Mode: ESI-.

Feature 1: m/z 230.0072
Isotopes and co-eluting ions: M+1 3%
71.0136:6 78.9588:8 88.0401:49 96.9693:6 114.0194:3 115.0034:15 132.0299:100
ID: Likely formula C4H10NO8P ([M-H]-, ion C4H9NO8P-). (p = 0.78). Retention time: 0.8 min. Energy setting: 35.
Assigned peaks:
- 132.0299 C4H6NO4-
- 115.0034 C4H3O4-
- 96.9693 H2O4P-
- 88.0401 C3H6NO2-
- 78.9588 O3P-
- 71.0136 C3H3O2-
Candidates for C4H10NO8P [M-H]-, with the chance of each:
- 2-amino-3,4-dihydroxy-4-phosphonooxybutanoic acid, NC(C(=O)O)C(O)C(O)OP(=O)(O)O, p=17%
- O=C(O)C(NO)C(O)COP(=O)(O)O (in silico), p=4%
- NC(CC(O)(O)OP(=O)(O)O)C(=O)O (in silico), p=3%
- none of these, p=76%

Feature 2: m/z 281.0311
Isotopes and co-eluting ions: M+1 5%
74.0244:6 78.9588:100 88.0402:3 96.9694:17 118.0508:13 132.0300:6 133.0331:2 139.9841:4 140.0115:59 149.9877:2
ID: The ion is C4H15N2O8P2-. This ion alone may not settle the call. (p = 0.97). Retention time: 0.7 min. Energy setting: 35.
Assigned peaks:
- 140.0115 C2H7NO4P-
- 132.0300 C4H6NO4-
- 118.0508 C4H8NO3-
- 96.9694 H2O4P-
- 78.9588 O3P-
- 74.0244 C2H4NO2-

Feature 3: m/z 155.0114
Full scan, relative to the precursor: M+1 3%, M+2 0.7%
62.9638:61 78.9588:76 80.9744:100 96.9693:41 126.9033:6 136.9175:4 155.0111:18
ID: The ion is C3H8O5P-. Likely class: Organic phosphonic acids and derivatives. (p = 1.00). Retention time: 1.2 min. Energy setting: 35.
Assigned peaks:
- 155.0111 C3H8O5P- (precursor)
- 96.9693 H2O4P-
- 80.9744 H2O3P-
- 78.9588 O3P-

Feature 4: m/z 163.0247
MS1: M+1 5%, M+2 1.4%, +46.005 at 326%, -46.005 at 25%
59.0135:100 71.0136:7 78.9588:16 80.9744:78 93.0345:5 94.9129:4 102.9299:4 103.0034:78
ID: The ion is C5H7O6-. (p = 1.00). Retention time: 0.9 min. Energy setting: 35.
Assigned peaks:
- 103.0034 C3H3O4-
- 71.0136 C3H3O2-
- 59.0135 C2H3O2-

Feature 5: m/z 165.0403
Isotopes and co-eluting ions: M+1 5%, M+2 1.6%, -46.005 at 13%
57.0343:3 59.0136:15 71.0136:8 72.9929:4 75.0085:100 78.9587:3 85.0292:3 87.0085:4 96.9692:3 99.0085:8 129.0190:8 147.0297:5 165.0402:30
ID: The ion is C5H9O6-. Likely class: Organooxygen compounds. (p = 1.00). Retention time: 0.8 min. Energy setting: 35.
Assigned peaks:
- 165.0402 C5H9O6- (precursor)
- 147.0297 C5H7O5-
- 129.0190 C5H5O4-
- 99.0085 C4H3O3-
- 87.0085 C3H3O3-
- 75.0085 C2H3O3-
- 71.0136 C3H3O2-
- 59.0136 C2H3O2-

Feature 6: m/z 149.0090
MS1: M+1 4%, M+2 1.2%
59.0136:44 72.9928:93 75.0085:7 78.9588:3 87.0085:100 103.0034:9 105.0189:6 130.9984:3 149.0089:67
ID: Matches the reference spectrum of Tartaric acid. Formula C4H6O6, ion [M-H]-, structure O=C(O)C(O)C(O)C(=O)O. Belongs to Organic oxygen compounds / Organooxygen compounds. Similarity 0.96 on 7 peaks. Retention time: 0.9 min. Energy setting: 35.
Assigned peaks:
- 149.0089 C4H5O6- (precursor)
- 130.9984 C4H3O5-
- 105.0189 C3H5O4-
- 103.0034 C3H3O4-
- 87.0085 C3H3O3-
- 75.0085 C2H3O3-
- 72.9928 C2HO3-
- 59.0136 C2H3O2- acetate or sugar cross-ring ion

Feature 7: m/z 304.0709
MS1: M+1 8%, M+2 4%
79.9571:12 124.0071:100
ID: The ion is C8H18NO9S-. This ion alone may not settle the call. (p = 0.98). Retention time: 0.7 min. Energy setting: 35.
Assigned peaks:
- 124.0071 C2H6NO3S-

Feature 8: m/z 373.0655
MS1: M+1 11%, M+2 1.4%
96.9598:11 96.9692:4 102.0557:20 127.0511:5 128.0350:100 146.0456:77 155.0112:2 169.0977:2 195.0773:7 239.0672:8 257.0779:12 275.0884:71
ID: Ion C10H18N2O11P-; neutral C10H19N2O11P, RDBE 3; structure open. Retention time: 1.1 min. Energy setting: 35.
Assigned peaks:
- 275.0884 C10H15N2O7-
- 195.0773 C9H11N2O3-
- 146.0456 C5H8NO4-
- 128.0350 C5H6NO3-
- 127.0511 C5H7N2O2-
- 102.0557 C4H8NO2-

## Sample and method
Organism or sample type: Homo sapiens
Instrument: Thermo Fusion Tribrid Orbitrap
Preparation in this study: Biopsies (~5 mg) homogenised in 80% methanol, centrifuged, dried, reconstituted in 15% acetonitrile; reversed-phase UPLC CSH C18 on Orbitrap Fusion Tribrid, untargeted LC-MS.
Run details: treatment: before FMT-AID; clinical group: ulcerative colitis; material: colon biopsy; chromatography: Reversed phase; ACQUITY UPLC CSH C18 (100 x 1 mm, 1.7 um); factor: Pre-FMT
Title: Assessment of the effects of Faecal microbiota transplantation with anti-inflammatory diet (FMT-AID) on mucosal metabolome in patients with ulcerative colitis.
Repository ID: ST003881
